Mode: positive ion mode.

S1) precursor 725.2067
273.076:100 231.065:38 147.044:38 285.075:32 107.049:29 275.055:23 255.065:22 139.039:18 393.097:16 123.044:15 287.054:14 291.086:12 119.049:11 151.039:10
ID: Likely formula C36H36O16 ([M+H]+, ion C36H37O16+). Likely class: Flavonoids. Confidence 1.00. It comes off at 221 s.
Structure candidates for C36H36O16 [M+H]+, most likely first: OCC1OC(OC2Cc3c(O)cc(O)c(C4c5c(O)cc(O)cc5OC(c5ccc(O)cc5)C4O)c3OC2c2ccc(O)c(O)c2)C(O)C(O)C1O 0.09; OCC1OC(OC2C(c3ccc(O)cc3)Oc3cc(O)cc(O)c3C2c2c(O)cc(O)c3c2OC(c2ccc(O)c(O)c2)C(O)C3)C(O)C(O)C1O 0.04; other 0.87
Annotated peaks: 107.049 C7H7O+; 119.049 C8H7O+; 123.044 C7H7O2+; 139.039 C7H7O3+; 147.044 C9H7O2+; 151.039 C8H7O3+; 231.065 C13H11O4+; 255.065 C15H11O4+; 273.076 C15H13O5+; 275.055 C14H11O6+; 285.075 C16H13O5+; 287.054 C15H11O6+; 291.086 C15H15O6+; 393.097 C22H17O7+

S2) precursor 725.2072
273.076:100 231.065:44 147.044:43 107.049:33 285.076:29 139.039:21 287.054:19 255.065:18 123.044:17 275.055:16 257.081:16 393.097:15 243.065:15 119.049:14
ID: Likely formula C36H36O16 ([M+H]+, ion C36H37O16+). Likely class: Flavonoids. Confidence 1.00. It comes off at 222 s.
Structure candidates for C36H36O16 [M+H]+, most likely first: OCC1OC(OC2Cc3c(O)cc(O)c(C4c5c(O)cc(O)cc5OC(c5ccc(O)cc5)C4O)c3OC2c2ccc(O)c(O)c2)C(O)C(O)C1O 0.09; OCC1OC(OC2C(c3ccc(O)cc3)Oc3cc(O)cc(O)c3C2c2c(O)cc(O)c3c2OC(c2ccc(O)c(O)c2)C(O)C3)C(O)C(O)C1O 0.04; other 0.87
Annotated peaks: 107.049 C7H7O+; 119.049 C8H7O+; 123.044 C7H7O2+; 139.039 C7H7O3+; 147.044 C9H7O2+; 231.065 C13H11O4+; 243.065 C14H11O4+; 255.065 C15H11O4+; 257.081 C15H13O4+; 273.076 C15H13O5+; 275.055 C14H11O6+; 285.076 C16H13O5+; 287.054 C15H11O6+; 393.097 C22H17O7+

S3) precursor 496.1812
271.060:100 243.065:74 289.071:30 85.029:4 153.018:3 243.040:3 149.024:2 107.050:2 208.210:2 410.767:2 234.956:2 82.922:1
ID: Likely formula C23H26O11 ([M+NH4]+, ion C23H30NO11+). Likely class: Flavonoids. Confidence 0.99. It comes off at 228 s.
Annotated peaks: 243.065 C14H11O4+; 271.060 C15H11O5+; 289.071 C15H13O6+

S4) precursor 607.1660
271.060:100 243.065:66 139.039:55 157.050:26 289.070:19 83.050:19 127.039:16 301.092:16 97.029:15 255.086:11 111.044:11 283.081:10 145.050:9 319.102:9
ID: Ion formula C28H31O15+; adduct and structure open. Confidence 0.98. It comes off at 233 s.
Annotated peaks: 83.050 C5H7O+; 97.029 C5H5O2+; 111.044 C6H7O2+; 127.039 C6H7O3+; 139.039 C7H7O3+; 145.050 C6H9O4+; 157.050 C7H9O4+; 243.065 C14H11O4+; 255.086 C12H15O6+; 271.060 C15H11O5+; 283.081 C13H15O7+; 289.070 C15H13O6+; 301.092 C13H17O8+; 319.102 C13H19O9+

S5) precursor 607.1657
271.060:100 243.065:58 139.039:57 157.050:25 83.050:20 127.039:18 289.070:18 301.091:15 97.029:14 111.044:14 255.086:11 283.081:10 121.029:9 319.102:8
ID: Ion formula C28H31O15+; adduct and structure open. Confidence 0.98. It comes off at 234 s.
Annotated peaks: 83.050 C5H7O+; 97.029 C5H5O2+; 111.044 C6H7O2+; 121.029 C7H5O2+; 127.039 C6H7O3+; 139.039 C7H7O3+; 157.050 C7H9O4+; 243.065 C14H11O4+; 255.086 C12H15O6+; 271.060 C15H11O5+; 283.081 C13H15O7+; 289.070 C15H13O6+; 301.091 C13H17O8+; 319.102 C13H19O9+

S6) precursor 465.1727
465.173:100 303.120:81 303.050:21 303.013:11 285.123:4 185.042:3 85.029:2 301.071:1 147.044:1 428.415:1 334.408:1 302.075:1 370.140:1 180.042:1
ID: Likely formula C21H30O10 ([M+Na]+, ion C21H30NaO10+). Confidence 0.98. It comes off at 235 s.
Annotated peaks: 303.120 C15H20NaO5+; 465.173 C21H30NaO10+ (precursor)

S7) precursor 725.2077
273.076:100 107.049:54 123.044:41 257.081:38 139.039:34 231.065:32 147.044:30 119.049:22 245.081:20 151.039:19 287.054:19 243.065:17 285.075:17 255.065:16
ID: Likely formula C36H36O16 ([M+H]+, ion C36H37O16+). Likely class: Flavonoids. Confidence 0.98. It comes off at 238 s.
Structure candidates for C36H36O16 [M+H]+, most likely first: OCC1OC(OC2Cc3c(O)cc(O)c(C4c5c(O)cc(O)cc5OC(c5ccc(O)cc5)C4O)c3OC2c2ccc(O)c(O)c2)C(O)C(O)C1O 0.09; OCC1OC(OC2C(c3ccc(O)cc3)Oc3cc(O)cc(O)c3C2c2c(O)cc(O)c3c2OC(c2ccc(O)c(O)c2)C(O)C3)C(O)C(O)C1O 0.04; other 0.87
Annotated peaks: 107.049 C7H7O+; 119.049 C8H7O+; 123.044 C7H7O2+; 139.039 C7H7O3+; 147.044 C9H7O2+; 151.039 C8H7O3+; 231.065 C13H11O4+; 243.065 C14H11O4+; 245.081 C14H13O4+; 255.065 C15H11O4+; 257.081 C15H13O4+; 273.076 C15H13O5+; 285.075 C16H13O5+; 287.054 C15H11O6+

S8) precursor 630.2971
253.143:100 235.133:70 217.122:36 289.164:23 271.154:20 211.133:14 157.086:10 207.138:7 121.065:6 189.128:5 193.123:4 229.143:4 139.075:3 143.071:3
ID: Likely formula C26H44O16 ([M+NH4]+, ion C26H48NO16+). Confidence 0.97. It comes off at 238 s.
Structure candidates for C26H44O16 [M+NH4]+, most likely first: CC(CC=CCC(C)C(CC(=O)O)OC1OC(CO)C(O)C(O)C1O)C(CC(=O)O)OC1OC(CO)C(O)C(O)C1O 0.17; other 0.83
Annotated peaks: 121.065 C8H9O+; 157.086 C8H13O3+; 189.128 C13H17O+; 207.138 C13H19O2+; 211.133 C12H19O3+; 217.122 C14H17O2+; 235.133 C14H19O3+; 253.143 C14H21O4+; 271.154 C14H23O5+; 289.164 C14H25O6+

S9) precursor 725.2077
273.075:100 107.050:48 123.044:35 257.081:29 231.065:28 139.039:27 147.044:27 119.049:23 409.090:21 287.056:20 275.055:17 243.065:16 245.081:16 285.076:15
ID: Likely formula C36H36O16 ([M+H]+, ion C36H37O16+). Likely class: Flavonoids. Confidence 0.97. It comes off at 239 s.
Structure candidates for C36H36O16 [M+H]+, most likely first: OCC1OC(OC2Cc3c(O)cc(O)c(C4c5c(O)cc(O)cc5OC(c5ccc(O)cc5)C4O)c3OC2c2ccc(O)c(O)c2)C(O)C(O)C1O 0.09; OCC1OC(OC2C(c3ccc(O)cc3)Oc3cc(O)cc(O)c3C2c2c(O)cc(O)c3c2OC(c2ccc(O)c(O)c2)C(O)C3)C(O)C(O)C1O 0.04; other 0.87
Annotated peaks: 107.050 C7H7O+; 119.049 C8H7O+; 123.044 C7H7O2+; 139.039 C7H7O3+; 147.044 C9H7O2+; 231.065 C13H11O4+; 243.065 C14H11O4+; 245.081 C14H13O4+; 257.081 C15H13O4+; 273.075 C15H13O5+; 275.055 C14H11O6+; 285.076 C16H13O5+; 287.056 C15H11O6+; 409.090 C22H17O8+

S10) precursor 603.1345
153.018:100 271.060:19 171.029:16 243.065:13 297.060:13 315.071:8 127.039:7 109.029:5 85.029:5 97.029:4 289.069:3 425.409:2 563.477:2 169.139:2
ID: Ion formula C28H27O15+; adduct and structure open. Confidence 1.00. It comes off at 240 s.
Annotated peaks: 85.029 C4H5O2+; 109.029 C6H5O2+; 127.039 C6H7O3+; 153.018 C7H5O4+; 171.029 C7H7O5+; 243.065 C14H11O4+; 271.060 C15H11O5+; 297.060 C13H13O8+; 315.071 C13H15O9+

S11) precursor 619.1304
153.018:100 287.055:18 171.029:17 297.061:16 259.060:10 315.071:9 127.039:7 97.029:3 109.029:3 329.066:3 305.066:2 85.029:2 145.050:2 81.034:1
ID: Ion formula C28H27O16+; adduct and structure open. Confidence 0.99. It comes off at 241 s.
Annotated peaks: 127.039 C6H7O3+; 153.018 C7H5O4+; 171.029 C7H7O5+; 259.060 C14H11O5+; 287.055 C15H11O6+; 297.061 C13H13O8+; 315.071 C13H15O9+

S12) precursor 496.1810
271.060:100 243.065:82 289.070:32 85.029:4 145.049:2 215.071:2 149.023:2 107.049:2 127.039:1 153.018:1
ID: Likely formula C23H26O11 ([M+NH4]+, ion C23H30NO11+). Likely class: Flavonoids. Confidence 0.99. It comes off at 243 s.
Annotated peaks: 243.065 C14H11O4+; 271.060 C15H11O5+; 289.070 C15H13O6+

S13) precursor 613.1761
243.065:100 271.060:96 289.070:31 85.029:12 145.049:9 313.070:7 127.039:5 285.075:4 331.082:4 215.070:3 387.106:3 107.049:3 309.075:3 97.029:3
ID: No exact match. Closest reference: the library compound, CC1OC(OCC2OC(Oc3cc(O)cc4c3C(=O)C(O)(Cc3ccc(O)cc3)O4)C(O)C(O)C2O)C(O)C(O)C1O ([M+H]+ 597.1814), shifted by +15.9949 (+O). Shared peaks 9, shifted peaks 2. Likely C27H32O16, observed as [M+H]+. The formula is firmer than the structure. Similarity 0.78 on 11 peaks. It comes off at 244 s.
Annotated peaks: 85.029 C4H5O2+; 97.029 C5H5O2+; 107.049 C7H7O+; 127.039 C6H7O3+; 145.049 C6H9O4+; 215.070 C13H11O3+; 243.065 C14H11O4+; 271.060 C15H11O5+; 289.070 C15H13O6+

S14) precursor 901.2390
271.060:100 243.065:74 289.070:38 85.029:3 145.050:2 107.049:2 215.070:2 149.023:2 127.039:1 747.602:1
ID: Ion formula C42H45O22+; adduct and structure open. Confidence 0.96. It comes off at 244 s.
Structure candidates for C21H22O11 [2M+H]+, most likely first: Hovetrichoside C, O=C1c2c(OC3OC(CO)C(O)C(O)C3O)cc(O)cc2OC1(O)Cc1ccc(O)cc1 0.30; O=C1c2ccc(O)c(OC3OC(CO)C(O)C(O)C3O)c2OC1(O)Cc1ccc(O)cc1 0.09; Maesopsin 6-glucopyranoside, O=C1c2c(O)cc(OC3OC(CO)C(O)C(O)C3O)cc2OC1(O)Cc1ccc(O)cc1 0.05; other 0.56
Annotated peaks: 243.065 C14H11O4+; 271.060 C15H11O5+; 289.070 C15H13O6+

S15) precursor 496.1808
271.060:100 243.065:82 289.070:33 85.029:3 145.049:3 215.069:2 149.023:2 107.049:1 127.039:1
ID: Likely formula C23H26O11 ([M+NH4]+, ion C23H30NO11+). Likely class: Flavonoids. Confidence 0.99. It comes off at 245 s.
Annotated peaks: 243.065 C14H11O4+; 271.060 C15H11O5+; 289.070 C15H13O6+

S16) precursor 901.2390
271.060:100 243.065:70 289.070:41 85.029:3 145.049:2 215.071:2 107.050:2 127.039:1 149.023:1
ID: Ion formula C42H45O22+; adduct and structure open. Confidence 0.96. It comes off at 245 s.
Structure candidates for C21H22O11 [2M+H]+, most likely first: Hovetrichoside C, O=C1c2c(OC3OC(CO)C(O)C(O)C3O)cc(O)cc2OC1(O)Cc1ccc(O)cc1 0.30; O=C1c2ccc(O)c(OC3OC(CO)C(O)C(O)C3O)c2OC1(O)Cc1ccc(O)cc1 0.09; Maesopsin 6-glucopyranoside, O=C1c2c(O)cc(OC3OC(CO)C(O)C(O)C3O)cc2OC1(O)Cc1ccc(O)cc1 0.05; other 0.56
Annotated peaks: 243.065 C14H11O4+; 271.060 C15H11O5+; 289.070 C15H13O6+

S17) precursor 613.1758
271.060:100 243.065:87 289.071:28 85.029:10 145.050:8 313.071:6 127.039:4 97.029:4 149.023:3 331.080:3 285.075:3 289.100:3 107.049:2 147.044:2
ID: Ion formula C27H33O16+; adduct and structure open. Likely class: Flavonoids. Confidence 1.00. It comes off at 246 s.
Annotated peaks: 85.029 C4H5O2+; 127.039 C6H7O3+; 145.050 C6H9O4+; 243.065 C14H11O4+; 271.060 C15H11O5+; 289.071 C15H13O6+; 313.071 C17H13O6+

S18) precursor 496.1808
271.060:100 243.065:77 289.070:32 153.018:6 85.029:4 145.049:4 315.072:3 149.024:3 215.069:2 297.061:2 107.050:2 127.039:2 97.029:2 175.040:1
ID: Likely formula C23H26O11 ([M+NH4]+, ion C23H30NO11+). Likely class: Flavonoids. Confidence 0.99. It comes off at 246 s.
Annotated peaks: 153.018 C7H5O4+; 243.065 C14H11O4+; 271.060 C15H11O5+; 289.070 C15H13O6+

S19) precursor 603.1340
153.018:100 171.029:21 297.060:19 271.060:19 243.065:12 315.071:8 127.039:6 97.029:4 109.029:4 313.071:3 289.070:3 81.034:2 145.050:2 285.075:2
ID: Ion formula C28H27O15+; adduct and structure open. Confidence 1.00. It comes off at 247 s.
Annotated peaks: 97.029 C5H5O2+; 127.039 C6H7O3+; 153.018 C7H5O4+; 171.029 C7H7O5+; 243.065 C14H11O4+; 271.060 C15H11O5+; 297.060 C13H13O8+; 315.071 C13H15O9+

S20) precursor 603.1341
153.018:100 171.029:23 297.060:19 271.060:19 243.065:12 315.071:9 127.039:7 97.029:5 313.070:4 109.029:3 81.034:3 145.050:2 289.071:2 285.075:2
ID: Ion formula C28H27O15+; adduct and structure open. Confidence 1.00. It comes off at 248 s.
Annotated peaks: 97.029 C5H5O2+; 127.039 C6H7O3+; 153.018 C7H5O4+; 171.029 C7H7O5+; 243.065 C14H11O4+; 271.060 C15H11O5+; 297.060 C13H13O8+; 315.071 C13H15O9+

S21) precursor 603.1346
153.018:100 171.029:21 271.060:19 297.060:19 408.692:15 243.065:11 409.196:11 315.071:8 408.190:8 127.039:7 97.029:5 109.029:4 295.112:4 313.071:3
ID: Likely formula C28H26O15 ([M+H]+, ion C28H27O15+). Confidence 0.98. It comes off at 249 s.
Annotated peaks: 97.029 C5H5O2+; 127.039 C6H7O3+; 153.018 C7H5O4+; 171.029 C7H7O5+; 243.065 C14H11O4+; 271.060 C15H11O5+; 297.060 C13H13O8+; 315.071 C13H15O9+

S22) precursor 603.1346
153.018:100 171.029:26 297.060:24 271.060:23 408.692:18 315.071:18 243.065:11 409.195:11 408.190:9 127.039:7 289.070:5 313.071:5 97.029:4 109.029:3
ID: Likely formula C28H26O15 ([M+H]+, ion C28H27O15+). Confidence 0.98. It comes off at 250 s.
Annotated peaks: 97.029 C5H5O2+; 127.039 C6H7O3+; 153.018 C7H5O4+; 171.029 C7H7O5+; 243.065 C14H11O4+; 271.060 C15H11O5+; 289.070 C15H13O6+; 297.060 C13H13O8+; 313.071 C17H13O6+; 315.071 C13H15O9+

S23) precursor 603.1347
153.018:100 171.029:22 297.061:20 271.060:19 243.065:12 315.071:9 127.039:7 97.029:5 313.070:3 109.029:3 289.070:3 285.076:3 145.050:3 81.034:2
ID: Ion formula C28H27O15+; adduct and structure open. Confidence 1.00. It comes off at 251 s.
Annotated peaks: 97.029 C5H5O2+; 127.039 C6H7O3+; 153.018 C7H5O4+; 171.029 C7H7O5+; 243.065 C14H11O4+; 271.060 C15H11O5+; 297.061 C13H13O8+; 315.071 C13H15O9+

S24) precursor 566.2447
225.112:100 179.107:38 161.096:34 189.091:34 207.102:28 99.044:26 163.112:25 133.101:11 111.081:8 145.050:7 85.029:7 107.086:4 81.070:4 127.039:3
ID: Likely formula C24H36O14 ([M+NH4]+, ion C24H40NO14+). Confidence 0.98. It comes off at 252 s.
Annotated peaks: 85.029 C4H5O2+; 99.044 C5H7O2+; 111.081 C7H11O+; 133.101 C10H13+; 145.050 C6H9O4+; 161.096 C11H13O+; 163.112 C11H15O+; 179.107 C11H15O2+; 189.091 C12H13O2+; 207.102 C12H15O3+; 225.112 C12H17O4+

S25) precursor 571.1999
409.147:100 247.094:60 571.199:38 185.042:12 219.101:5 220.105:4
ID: Likely formula C24H36O14 ([M+Na]+, ion C24H36NaO14+). Likely class: Organooxygen compounds. Confidence 0.99. It comes off at 252 s.
Structure candidates for C24H36O14 [M+Na]+, most likely first: CCCCCc1cc(OC2OC(CO)C(O)C(O)C2O)cc(OC2OC(CO)C(O)C(O)C2O)c1C(=O)O 0.25; other 0.75
Annotated peaks: 185.042 C6H10NaO5+; 219.101 C13H15O3+; 247.094 C12H16NaO4+; 409.147 C18H26NaO9+; 571.199 C24H36NaO14+ (precursor)

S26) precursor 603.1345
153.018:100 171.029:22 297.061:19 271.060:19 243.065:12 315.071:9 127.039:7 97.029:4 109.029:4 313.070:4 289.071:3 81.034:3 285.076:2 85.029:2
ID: Ion formula C28H27O15+; adduct and structure open. Confidence 1.00. It comes off at 253 s.
Annotated peaks: 97.029 C5H5O2+; 127.039 C6H7O3+; 153.018 C7H5O4+; 171.029 C7H7O5+; 243.065 C14H11O4+; 271.060 C15H11O5+; 297.061 C13H13O8+; 315.071 C13H15O9+

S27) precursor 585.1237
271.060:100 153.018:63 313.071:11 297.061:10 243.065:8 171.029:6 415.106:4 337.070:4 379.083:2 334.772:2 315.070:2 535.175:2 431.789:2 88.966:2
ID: Ion formula C28H25O14+; adduct and structure open. Confidence 0.97. It comes off at 254 s.
Structure candidates for C28H24O14 [M+H]+, most likely first: O=C(OCC1OC(Oc2cc(O)c3c(=O)c(-c4ccc(O)cc4)coc3c2)C(O)C(O)C1O)c1cc(O)c(O)c(O)c1 (in silico) 0.08; O=C(OCC1OC(Oc2cc(O)c3c(=O)cc(-c4ccc(O)cc4)oc3c2)C(O)C(O)C1O)c1cc(O)c(O)c(O)c1 0.08; other 0.84
Annotated peaks: 153.018 C7H5O4+; 171.029 C7H7O5+; 243.065 C14H11O4+; 271.060 C15H11O5+; 297.061 C13H13O8+; 313.071 C17H13O6+

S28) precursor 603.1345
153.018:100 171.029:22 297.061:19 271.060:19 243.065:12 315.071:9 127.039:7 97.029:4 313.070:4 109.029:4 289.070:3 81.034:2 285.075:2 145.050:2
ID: Ion formula C28H27O15+; adduct and structure open. Confidence 1.00. It comes off at 254 s.
Annotated peaks: 97.029 C5H5O2+; 127.039 C6H7O3+; 153.018 C7H5O4+; 171.029 C7H7O5+; 243.065 C14H11O4+; 271.060 C15H11O5+; 297.061 C13H13O8+; 313.070 C17H13O6+; 315.071 C13H15O9+

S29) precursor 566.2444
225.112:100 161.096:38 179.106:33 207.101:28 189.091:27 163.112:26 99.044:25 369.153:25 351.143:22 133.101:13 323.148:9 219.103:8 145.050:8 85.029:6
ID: Likely formula C24H36O14 ([M+NH4]+, ion C24H40NO14+). Confidence 0.94. It comes off at 254 s.
Annotated peaks: 85.029 C4H5O2+; 99.044 C5H7O2+; 133.101 C10H13+; 145.050 C6H9O4+; 161.096 C11H13O+; 163.112 C11H15O+; 179.106 C11H15O2+; 189.091 C12H13O2+; 207.101 C12H15O3+; 219.103 C13H15O3+; 225.112 C12H17O4+; 323.148 C17H23O6+; 369.153 C18H25O8+

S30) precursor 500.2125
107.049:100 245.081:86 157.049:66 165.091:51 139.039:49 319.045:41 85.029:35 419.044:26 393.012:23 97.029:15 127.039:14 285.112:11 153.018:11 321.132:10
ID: Likely formula C23H30O11 ([M+NH4]+, ion C23H34NO11+). Confidence 0.97. It comes off at 255 s.
Annotated peaks: 85.029 C4H5O2+; 97.029 C5H5O2+; 107.049 C7H7O+; 127.039 C6H7O3+; 139.039 C7H7O3+; 153.018 C7H5O4+; 157.049 C7H9O4+; 165.091 C10H13O2+; 245.081 C14H13O4+; 321.132 C17H21O6+

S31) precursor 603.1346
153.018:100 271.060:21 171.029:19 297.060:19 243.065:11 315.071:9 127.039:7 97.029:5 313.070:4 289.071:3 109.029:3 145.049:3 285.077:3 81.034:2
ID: Ion formula C28H27O15+; adduct and structure open. Confidence 1.00. It comes off at 255 s.
Annotated peaks: 97.029 C5H5O2+; 127.039 C6H7O3+; 153.018 C7H5O4+; 171.029 C7H7O5+; 243.065 C14H11O4+; 271.060 C15H11O5+; 297.060 C13H13O8+; 315.071 C13H15O9+

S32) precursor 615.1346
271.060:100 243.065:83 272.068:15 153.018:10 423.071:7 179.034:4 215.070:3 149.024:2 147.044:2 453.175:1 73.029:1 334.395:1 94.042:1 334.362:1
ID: Ion C29H27O15+; neutral C29H26O15, RDBE 17; structure open. It comes off at 256 s.
Annotated peaks: 153.018 C7H5O4+; 179.034 C9H7O4+; 243.065 C14H11O4+; 271.060 C15H11O5+; 272.068 C15H12O5+•; 423.071 C22H15O9+

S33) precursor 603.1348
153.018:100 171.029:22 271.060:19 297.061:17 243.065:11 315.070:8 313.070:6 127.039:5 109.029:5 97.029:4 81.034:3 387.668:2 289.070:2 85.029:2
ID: Ion formula C28H27O15+; adduct and structure open. Confidence 1.00. It comes off at 257 s.
Annotated peaks: 97.029 C5H5O2+; 109.029 C6H5O2+; 127.039 C6H7O3+; 153.018 C7H5O4+; 171.029 C7H7O5+; 243.065 C14H11O4+; 271.060 C15H11O5+; 297.061 C13H13O8+; 313.070 C17H13O6+; 315.070 C13H15O9+

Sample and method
Sample origin: Rhus copallinum
Mass spectrometer: Orbitrap Fusion
Setting: botanical garden, adult live plants
Material: leaf
Dataset: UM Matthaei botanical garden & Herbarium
Tags: Plant peptides
